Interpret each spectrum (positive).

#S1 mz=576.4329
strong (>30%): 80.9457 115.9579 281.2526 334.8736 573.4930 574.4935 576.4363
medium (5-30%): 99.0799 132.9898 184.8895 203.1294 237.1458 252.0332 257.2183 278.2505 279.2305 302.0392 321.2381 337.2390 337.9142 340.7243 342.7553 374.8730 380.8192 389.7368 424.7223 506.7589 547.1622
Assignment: Unassigned. Retention time: 8.5 min.

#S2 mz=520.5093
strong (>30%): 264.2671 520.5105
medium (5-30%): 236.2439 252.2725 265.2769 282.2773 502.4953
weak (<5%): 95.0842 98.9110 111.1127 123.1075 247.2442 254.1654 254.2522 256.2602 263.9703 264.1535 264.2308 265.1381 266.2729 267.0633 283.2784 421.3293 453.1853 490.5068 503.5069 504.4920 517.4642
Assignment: The ion is C34H66NO2+. Likely class: Sphingolipids. Confidence 1.00. Retention time: 9.7 min.

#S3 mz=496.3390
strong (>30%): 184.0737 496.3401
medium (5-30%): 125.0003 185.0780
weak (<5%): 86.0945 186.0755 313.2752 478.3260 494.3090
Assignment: The ion is C24H51NO7P+. Likely class: Glycerophospholipids. Confidence 0.99. Retention time: 5.9 min.

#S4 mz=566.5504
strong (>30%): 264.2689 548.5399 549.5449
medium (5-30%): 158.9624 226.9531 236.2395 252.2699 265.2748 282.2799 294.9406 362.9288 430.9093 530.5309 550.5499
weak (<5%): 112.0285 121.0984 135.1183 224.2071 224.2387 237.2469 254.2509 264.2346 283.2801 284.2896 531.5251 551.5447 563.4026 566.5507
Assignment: ceramide; Cer 18:1;O2/18:0; C36H71NO3; [M+H]+. Retention time: 10.4 min.

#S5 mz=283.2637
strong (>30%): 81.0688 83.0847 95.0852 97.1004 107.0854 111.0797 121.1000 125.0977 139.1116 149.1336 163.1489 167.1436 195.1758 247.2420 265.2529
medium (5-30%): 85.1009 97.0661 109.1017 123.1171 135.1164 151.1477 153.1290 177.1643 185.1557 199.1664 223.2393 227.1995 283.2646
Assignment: The ion is C18H35O2+. Confidence 1.00. Retention time: 7.5 min.

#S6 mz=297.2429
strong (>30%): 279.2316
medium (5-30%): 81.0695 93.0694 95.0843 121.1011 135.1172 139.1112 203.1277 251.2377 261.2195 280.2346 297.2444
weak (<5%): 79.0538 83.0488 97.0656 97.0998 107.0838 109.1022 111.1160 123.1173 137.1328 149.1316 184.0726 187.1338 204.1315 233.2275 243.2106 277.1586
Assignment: Ion C18H33O3+, likely [M+H]+ of C18H32O3; structure open. Confidence 0.87. Retention time: 6.2 min.

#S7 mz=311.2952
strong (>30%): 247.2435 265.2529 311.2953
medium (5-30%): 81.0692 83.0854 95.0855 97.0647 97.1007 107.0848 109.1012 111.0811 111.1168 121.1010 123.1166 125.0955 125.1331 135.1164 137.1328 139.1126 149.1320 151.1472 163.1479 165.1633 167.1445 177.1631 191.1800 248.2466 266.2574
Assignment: Ion C20H39O2+, likely [M+H]+ of C20H38O2; structure open. Likely class: Fatty Acyls. Confidence 0.98. Retention time: 7.5 min.

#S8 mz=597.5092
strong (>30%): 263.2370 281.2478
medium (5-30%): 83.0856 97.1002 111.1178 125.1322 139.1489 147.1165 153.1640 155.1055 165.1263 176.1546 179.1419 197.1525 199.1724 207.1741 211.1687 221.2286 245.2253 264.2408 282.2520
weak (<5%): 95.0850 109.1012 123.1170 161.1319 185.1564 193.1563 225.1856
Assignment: The ion is C36H69O6+. Likely class: Fatty Acyls. Confidence 0.99. Retention time: 6.0 min.

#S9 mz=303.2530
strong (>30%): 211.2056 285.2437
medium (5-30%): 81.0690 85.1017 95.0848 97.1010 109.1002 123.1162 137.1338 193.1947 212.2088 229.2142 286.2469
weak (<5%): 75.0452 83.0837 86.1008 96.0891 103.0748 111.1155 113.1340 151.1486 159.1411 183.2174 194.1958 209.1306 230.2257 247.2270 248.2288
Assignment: [M+H]+ of MG 14:0, C17H34O4; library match, given at the level the spectrum supports. Branching and the place of the chain on the backbone are not determined. (monoacylglycerol). Retention time: 6.3 min.

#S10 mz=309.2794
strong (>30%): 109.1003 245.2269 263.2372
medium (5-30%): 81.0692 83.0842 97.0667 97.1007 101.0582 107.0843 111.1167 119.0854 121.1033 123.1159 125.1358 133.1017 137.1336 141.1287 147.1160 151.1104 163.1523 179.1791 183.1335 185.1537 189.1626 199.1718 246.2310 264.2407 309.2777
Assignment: Ion C20H37O2+, likely [M+H]+ of C20H36O2; structure open. Likely class: Fatty Acyls. Confidence 0.94. Retention time: 8.3 min.

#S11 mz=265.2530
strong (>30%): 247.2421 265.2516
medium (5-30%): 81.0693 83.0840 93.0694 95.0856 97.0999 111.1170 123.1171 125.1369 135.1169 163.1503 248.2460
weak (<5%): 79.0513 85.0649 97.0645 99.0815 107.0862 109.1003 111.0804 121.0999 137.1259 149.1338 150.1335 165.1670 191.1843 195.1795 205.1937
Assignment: The ion is C18H33O+. Confidence 1.00. Retention time: 6.3 min.

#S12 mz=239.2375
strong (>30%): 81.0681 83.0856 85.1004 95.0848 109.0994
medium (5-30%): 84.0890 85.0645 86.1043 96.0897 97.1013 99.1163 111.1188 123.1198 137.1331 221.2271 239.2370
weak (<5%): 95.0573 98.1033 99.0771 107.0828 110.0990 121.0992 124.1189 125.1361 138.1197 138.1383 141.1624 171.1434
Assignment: The ion is C16H31O+. Likely class: Fatty Acyls. Confidence 1.00. Retention time: 7.5 min.

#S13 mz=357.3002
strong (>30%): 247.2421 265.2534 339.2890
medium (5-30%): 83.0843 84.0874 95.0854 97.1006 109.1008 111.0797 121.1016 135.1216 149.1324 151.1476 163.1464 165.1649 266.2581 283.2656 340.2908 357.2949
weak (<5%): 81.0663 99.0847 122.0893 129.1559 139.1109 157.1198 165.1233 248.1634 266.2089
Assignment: Tentative: MG 18:1 (C21H40O4, [M+H]+). Compound class: monoacylglycerol. Retention time: 7.1 min.

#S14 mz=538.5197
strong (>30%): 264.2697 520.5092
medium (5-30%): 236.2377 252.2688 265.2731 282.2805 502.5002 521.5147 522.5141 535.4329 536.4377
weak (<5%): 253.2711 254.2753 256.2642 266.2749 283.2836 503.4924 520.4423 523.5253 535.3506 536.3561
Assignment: Cer 18:1;O2/16:0, C34H67NO3, [M+H]+; ceramide by its class-specific fragments. Retention time: 9.7 min.

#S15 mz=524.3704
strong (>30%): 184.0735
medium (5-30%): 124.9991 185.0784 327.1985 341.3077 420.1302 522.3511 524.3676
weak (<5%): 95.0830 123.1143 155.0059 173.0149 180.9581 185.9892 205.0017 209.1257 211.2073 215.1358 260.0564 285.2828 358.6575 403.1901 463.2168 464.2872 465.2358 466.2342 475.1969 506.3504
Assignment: lysophosphatidylcholine; LPC 18:0; C26H54NO7P; [M+H]+. The spectrum gives chain length, not branching or attachment site. Retention time: 6.7 min.

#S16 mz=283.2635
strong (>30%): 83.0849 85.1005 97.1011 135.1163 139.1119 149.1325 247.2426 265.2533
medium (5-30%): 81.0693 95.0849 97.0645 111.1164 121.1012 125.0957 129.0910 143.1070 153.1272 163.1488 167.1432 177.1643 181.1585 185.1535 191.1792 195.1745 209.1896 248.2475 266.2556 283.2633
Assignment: The ion is C18H35O2+. Confidence 1.00. Retention time: 6.3 min.

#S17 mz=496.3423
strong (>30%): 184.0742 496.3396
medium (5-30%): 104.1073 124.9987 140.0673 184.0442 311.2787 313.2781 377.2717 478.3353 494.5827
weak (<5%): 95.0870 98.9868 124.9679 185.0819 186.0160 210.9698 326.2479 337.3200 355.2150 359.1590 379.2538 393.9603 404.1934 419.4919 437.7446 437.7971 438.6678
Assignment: lysophosphatidylcholine; LPC 16:0; C24H50NO7P; [M+H]+. Retention time: 6.7 min.

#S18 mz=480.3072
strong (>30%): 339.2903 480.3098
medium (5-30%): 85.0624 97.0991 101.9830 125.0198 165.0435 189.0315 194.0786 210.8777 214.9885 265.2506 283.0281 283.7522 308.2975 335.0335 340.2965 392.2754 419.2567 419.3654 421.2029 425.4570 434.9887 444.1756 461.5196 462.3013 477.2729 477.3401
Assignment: [M+H]+ of LPE 18:1, C23H46NO7P (rule-based lipid annotation). Retention time: 6.0 min.

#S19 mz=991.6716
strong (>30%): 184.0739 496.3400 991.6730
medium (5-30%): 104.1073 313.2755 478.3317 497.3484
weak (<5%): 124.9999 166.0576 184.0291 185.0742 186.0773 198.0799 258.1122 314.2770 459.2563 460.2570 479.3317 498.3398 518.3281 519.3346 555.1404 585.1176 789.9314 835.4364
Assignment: The ion is C48H101N2O14P2+. Likely class: Glycerophospholipids. Confidence 0.98. Retention time: 6.1 min.

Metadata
Organism or sample type: Homo sapiens
Instrument: impact
Method: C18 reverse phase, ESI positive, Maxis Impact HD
Clinical group: healthy
Time: day 0
Material: feces
Extract: ethanol-water (9:1)
Dataset: Malawi Legume Study
Accession: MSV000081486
